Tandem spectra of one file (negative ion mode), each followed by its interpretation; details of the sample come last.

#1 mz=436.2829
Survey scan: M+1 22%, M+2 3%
62.9641   2
78.9594   100 [O3P-]
122.0027   1
137.0021   1
140.0131   7 [C2H7NO4P-]
152.9969   1
196.0386   3
237.2225   1
239.2387   8 [C16H31O-]
436.2834   26 [precursor]
-> Ion C21H43NO6P-, likely [M-H]- of C21H44NO6P; structure open. Estimated probability 1.00. RT = 7.9 min Energy setting: 53.

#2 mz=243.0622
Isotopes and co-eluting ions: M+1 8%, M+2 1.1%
76.9234   3
82.0303   7 [C4H4NO-]
83.0143   4 [C4H3O2-]
91.9741   9
110.0261   21
111.0214   13
140.0363   16 [C6H6NO3-]
153.0319   100 [C6H5N2O3- (loss of C3H6O3)]
155.1213   3
183.0420   13 [C7H7N2O4- (loss of C2H4O2)]
215.9622   4
243.0624   33 [precursor]
-> Ion formula C9H11N2O6-; adduct and structure open. Likely class: Nucleoside and nucleotide analogues. Estimated probability 1.00. RT = 8.0 min Energy setting: 53.

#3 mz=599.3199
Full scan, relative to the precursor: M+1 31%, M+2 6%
78.9593   100 [O3P-]
91.9757   2
96.9704   8 [H2O4P-]
152.9969   15 [C3H6O5P-]
241.0118   8 [C6H10O8P-]
283.2643   23 [C18H35O2-]
283.2960   1
599.3204   35 [precursor]
-> lysophosphatidylinositol; LPI 18:0; C27H53O12P; [M-H]-. RT = 8.0 min Energy setting: 53.

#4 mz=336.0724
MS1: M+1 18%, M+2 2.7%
57.0342   3
59.0137   11 [C2H3O2-]
71.0140   9 [C3H3O2-]
75.0089   3
85.0299   8 [C4H5O2-]
99.0095   6 [C4H3O3-]
104.0518   4
113.0258   9
131.0391   8
132.0466   5 [C8H6NO-]
159.0338   9
160.0414   100 [C9H6NO2-]
175.0255   7 [C6H7O6-]
336.0726   15 [precursor]
-> Ion C15H14NO8-, likely [M-H]- of C15H15NO8; structure open. Likely class: Organooxygen compounds. Estimated probability 0.94. RT = 8.0 min Energy setting: 53.

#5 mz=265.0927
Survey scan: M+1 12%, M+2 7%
55.0188   36 [C3H3O-]
71.0141   50 [C3H3O2-]
75.0089   57 [C2H3O3-]
85.0300   51 [C4H5O2-]
96.9609   44
143.8290   21
265.0931   100 [precursor]
-> Ion C10H17O8-, likely [M-H]- of C10H18O8; structure open. Estimated probability 0.95. RT = 8.1 min Energy setting: 53.

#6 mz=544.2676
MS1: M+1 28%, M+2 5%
72.9416   1
78.9593   100 [O3P-]
86.0776   1
91.9735   4
96.9706   3
152.9970   22 [C3H6O5P-]
154.0004   2
515.4125   1
-> Ion C26H43NO9P-, likely [M-H]- of C26H44NO9P; structure open. Estimated probability 0.96. RT = 8.4 min Energy setting: 53.

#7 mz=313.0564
59.0138   77 [C2H3O2-]
70.0170   44
71.0136   49 [C3H3O2-]
72.9935   59 [C2HO3-]
91.9757   48
93.0350   100 [C6H5O-]
113.0264   55
137.0260   79
159.0136   59
-> Ion C13H13O9-, likely [M-H]- of C13H14O9; structure open. Estimated probability 0.94. RT = 8.5 min Energy setting: 53.
Candidates for C13H14O9 [M-H]-, with the chance of each: O=C(OC1OC(C(=O)O)C(O)C(O)C1O)c1ccc(O)cc1: 6%; 1-Salicylate glucuronide, O=C(O)c1ccccc1OC1OC(C(=O)O)C(O)C(O)C1O: 5%; Salicylacyl glucuronide, O=C(OC1OC(C(=O)O)C(O)C(O)C1O)c1ccccc1O: 3%; not listed: 86%

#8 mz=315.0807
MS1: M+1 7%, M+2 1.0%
52.9349   7
59.0135   7 [C2H3O2-]
59.0249   14
66.8960   7
71.0252   14 [C2H3N2O-]
79.9565   9
97.0053   92 [C3HN2O2-]
114.0323   58
123.0103   20
124.0181   18
157.0378   100 [C4H5N4O3-]
-> Ion formula C8H11N8O6-; adduct and structure open. Estimated probability 0.92. RT = 8.7 min Energy setting: 53.

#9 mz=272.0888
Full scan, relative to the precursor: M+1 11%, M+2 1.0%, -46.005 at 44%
66.0349   29 [C4H4N-]
93.0468   60 [C5H5N2-]
129.9283   6
184.2048   6
226.0843   100 [C9H12N3O4- (loss of CH2O2)]
244.8817   6
-> Ion formula C10H14N3O6-; adduct and structure open. Likely class: Pyrimidine nucleosides. Estimated probability 0.99. RT = 8.7 min Energy setting: 53.

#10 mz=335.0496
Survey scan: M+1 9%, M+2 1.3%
69.0094   11 [C2HN2O-]
96.0212   9 [C3H2N3O-]
97.0052   3
124.0165   27 [C4H2N3O2-]
142.0270   2
167.0221   100 [C5H3N4O3-]
-> Ion formula C10H7N8O6-; adduct and structure open. Estimated probability 0.95. RT = 8.9 min Energy setting: 53.

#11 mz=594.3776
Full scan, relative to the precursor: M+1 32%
55.9003   4
78.9595   100 [O3P-]
91.9716   8
91.9775   10
152.1045   6
180.0257   5
224.0706   7 [C7H15NO5P-]
226.8312   5
299.3089   5
309.2801   85 [C20H37O2-]
370.1202   5
532.9590   5
534.3568   72 [C27H53NO7P- (loss of C2H4O2)]
594.3763   71 [precursor]
-> Level 3: LPC 20:1 | C28H56NO7P | [M+HCOO]-. RT = 9.1 min Energy setting: 53.

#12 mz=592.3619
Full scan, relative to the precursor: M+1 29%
78.9594   100 [O3P-]
91.0041   4 [C2H3O4-]
91.9756   5
191.8643   4
307.2644   58 [C20H35O2-]
444.3027   5
485.7155   6
498.8087   5
507.9237   6
532.3422   49 [C27H51NO7P- (loss of C2H4O2)]
592.3625   54 [precursor]
-> [M+HCOO]- of LPC 20:2, C28H54NO7P (rule-based lipid annotation). Double-bond position and branching are not determined. RT = 9.1 min Energy setting: 53.

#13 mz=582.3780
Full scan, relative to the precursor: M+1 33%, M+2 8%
61.9884   11
65.9218   11
73.0742   9
78.9593   100 [O3P-]
91.9735   27
159.8629   10
201.0378   11
297.2812   71 [C19H37O2-]
522.3582   52 [C26H53NO7P- (loss of C2H4O2)]
548.5329   12
582.3827   56 [precursor]
-> Fragments are those of a lysophosphatidylcholine. Mass fits LPC 19:0, C27H56NO7P, as [M+HCOO]-. RT = 9.2 min Energy setting: 53.

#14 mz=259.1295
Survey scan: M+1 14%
82.0302   3
128.0367   67 [C5H6NO3-]
130.0885   100 [C6H12NO2-]
197.1297   8 [C10H17N2O2- (loss of CH2O3)]
223.1098   6 [C11H15N2O3- (loss of 2 H2O)]
241.1196   10 [C11H17N2O4- (loss of H2O)]
259.1296   16 [precursor]
-> Ion formula C11H19N2O5-; adduct and structure open. Likely class: Carboxylic acids and derivatives. Estimated probability 1.00. RT = 9.6 min Energy setting: 53.

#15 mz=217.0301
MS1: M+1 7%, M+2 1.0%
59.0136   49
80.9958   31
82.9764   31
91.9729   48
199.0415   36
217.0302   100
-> Unknown. RT = 10.0 min Energy setting: 53.

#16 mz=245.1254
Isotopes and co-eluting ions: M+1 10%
58.0409   19
112.0894   62
159.1150   26 [C7H15N2O2- (loss of C2H2N2O2)]
203.1042   46 [C8H15N2O4- (loss of CH2N2)]
236.7285   15
245.1266   100 [precursor]
-> Ion C9H17N4O4-, likely [M-H]- of C9H18N4O4; structure open. Likely class: Carboxylic acids and derivatives. Estimated probability 0.93. RT = 10.9 min Energy setting: 53.
Candidates for C9H18N4O4 [M-H]-, with the chance of each: Octopine, CC(NC(CCCNC(=N)N)C(=O)O)C(=O)O: 25%; CC(O)C(=O)NC(CCCNC(=N)N)C(=O)O (in silico): 14%; 5-carbamimidamido-2-(2-carboxyethylamino)pentanoic acid, N=C(N)NCCCC(NCCC(=O)O)C(=O)O: 7%; not listed: 54%

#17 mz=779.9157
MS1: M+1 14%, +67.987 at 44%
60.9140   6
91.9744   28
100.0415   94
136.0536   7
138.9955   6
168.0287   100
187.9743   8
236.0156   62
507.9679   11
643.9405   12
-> No confident match or formula. RT = 11.8 min Energy setting: 53.

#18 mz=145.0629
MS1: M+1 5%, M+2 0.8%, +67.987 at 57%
58.0296   26 [C2H4NO- (loss of C3H5NO2)]
72.0092   7 [C2H2NO2- (loss of C3H7NO)]
74.0249   24 [C2H4NO2- (loss of C3H5NO)]
82.0304   9 [C4H4NO- (loss of CH5NO2)]
84.0460   37 [C4H6NO- (loss of CH3NO2)]
86.0253   5 [C3H4NO2- (loss of C2H5NO)]
97.0414   5 [C4H5N2O- (loss of CH4O2)]
99.0575   5 [C4H7N2O- (loss of CH2O2)]
101.0732   16 [C4H9N2O- (loss of CO2)]
109.0422   34
125.0368   19
127.0527   95 [C5H7N2O2- (loss of H2O)]
128.0367   42 [C5H6NO3- (loss of NH3)]
145.0631   100 [precursor]
-> Ion C5H9N2O3-, likely [M-H]- of C5H10N2O3; structure open. Estimated probability 0.90. RT = 11.9 min Energy setting: 53.
Candidates for C5H10N2O3 [M-H]-, with the chance of each: Glutamine, NC(=O)CCC(N)C(=O)O: 15%; Ala-gly, CC(N)C(=O)NCC(=O)O: 5%; not listed: 80%

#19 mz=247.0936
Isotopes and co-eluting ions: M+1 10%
56.0234   24
56.0447   24
74.0248   100 [C2H4NO2-]
82.0303   27 [C4H4NO-]
107.9074   29
128.0367   67 [C5H6NO3-]
141.0678   36 [C6H9N2O2-]
-> Ion C9H15N2O6-, likely [M-H]- of C9H16N2O6; structure open. Likely class: Carboxylic acids and derivatives. Estimated probability 0.92. RT = 12.3 min Energy setting: 53.
Candidates for C9H16N2O6 [M-H]-, with the chance of each: gamma-glutamylthreonine, CC(O)C(NC(=O)CCC(N)C(=O)O)C(=O)O: 46%; Glu-Thr, CC(O)C(NC(=O)C(N)CCC(=O)O)C(=O)O: 13%; not listed: 41%

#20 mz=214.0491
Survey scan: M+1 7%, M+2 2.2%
78.9594   100 [O3P-]
91.9725   2
140.0135   12
150.9065   2
152.9973   3
205.2475   2
214.0490   10 [precursor]
-> Ion formula C5H13NO6P-; adduct and structure open. Likely class: Glycerophospholipids. Estimated probability 1.00. RT = 12.9 min Energy setting: 53.

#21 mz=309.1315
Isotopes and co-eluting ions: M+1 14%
74.9006   14
93.0467   56 [C5H5N2-]
149.0784   17
154.0634   100 [C6H8N3O2-]
259.7515   17
-> Ion formula C12H17N6O4-; adduct and structure open. Likely class: Carboxylic acids and derivatives. Another ion of the same compound would help confirm this. Estimated probability 0.94. RT = 16.1 min Energy setting: 53.

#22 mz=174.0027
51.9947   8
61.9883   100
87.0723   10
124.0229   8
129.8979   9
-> No annotation. RT = 23.6 min Energy setting: 53.

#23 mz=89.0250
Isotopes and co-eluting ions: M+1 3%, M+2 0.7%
71.0139   4 [C3H3O2- (loss of H2O)]
85.9245   1
87.0092   2
89.0251   100 [precursor]
-> Ion C3H5O3-, likely [M-H]- of C3H6O3; structure open. Estimated probability 0.90. RT = 29.4 min Energy setting: 53.

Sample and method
Sample origin: Rattus norvegicus
Instrument: Thermo Q Exactive Orbitrap
Dose: 15 mg/kg/day
Time: 3 weeks treatment
Treatment: fluoxetine
Health: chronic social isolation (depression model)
Material: serum
Sample: group: Chronic social isolation
Data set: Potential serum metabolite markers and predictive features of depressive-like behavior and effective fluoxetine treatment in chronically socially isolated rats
